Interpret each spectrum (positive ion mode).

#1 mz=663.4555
strong (>30%): 439.1994 495.2632 496.2670 551.3274 [C34H48O4P+] 607.3918 [C38H56O4P+ loss of C4H8]
medium (5-30%): 383.1293 440.2051 552.3275 608.3932 663.4569 [precursor]
Result: Level 2: Tris(2,4-di-tert-butylphenyl)phosphate | C42H63O4P | [M+H]+ | CC(C)(C)c1ccc(OP(=O)(Oc2ccc(C(C)(C)C)cc2C(C)(C)C)Oc2ccc(C(C)(C)C)cc2C(C)(C)C)c(C(C)(C)C)c1 Regioisomers cannot be ruled out by MS2. Retention time: 8.5 min.

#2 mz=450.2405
strong (>30%): 157.0847 240.1290 [C12H20N2OS+•] 286.1378 [C18H22OS+•] 303.1654 [C18H25NOS+•] 433.2127 [C21H34N2NaO4S+ loss of NH3] 450.2403 [precursor]
medium (5-30%): 112.0581 140.0562 166.0643 276.1203 [C13H19NNaO4+]
Result: Formula C21H37N3O4S ([M+Na]+), rings plus double bonds: 5. No structure assigned. Retention time: 0.5 min.

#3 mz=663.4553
strong (>30%): 439.1971 495.2635 496.2656 551.3270 [C34H48O4P+]
medium (5-30%): 383.1342 440.2018 497.2744 552.3293 607.3912 [C38H56O4P+ loss of C4H8] 608.3969
Result: [M+H]+ of Tris(2,4-di-tert-butylphenyl)phosphate (C42H63O4P); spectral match. CC(C)(C)c1ccc(OP(=O)(Oc2ccc(C(C)(C)C)cc2C(C)(C)C)Oc2ccc(C(C)(C)C)cc2C(C)(C)C)c(C(C)(C)C)c1. Retention time: 8.4 min.

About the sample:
Species named by the depositors: Skin microbe isolates
Instrument: impact HD
Preparation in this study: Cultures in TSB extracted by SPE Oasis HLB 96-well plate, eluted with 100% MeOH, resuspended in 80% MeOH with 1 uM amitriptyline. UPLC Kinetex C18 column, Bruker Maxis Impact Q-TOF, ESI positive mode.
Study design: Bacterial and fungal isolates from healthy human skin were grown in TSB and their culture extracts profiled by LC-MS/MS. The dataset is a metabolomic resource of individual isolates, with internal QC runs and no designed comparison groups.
Setting: human skin isolate
Extract: SPE HLB, 100% MeOH elution
Material: culture extract of skin isolate
Medium: TSB
Title: Human Skin Microbiome Isolates
MassIVE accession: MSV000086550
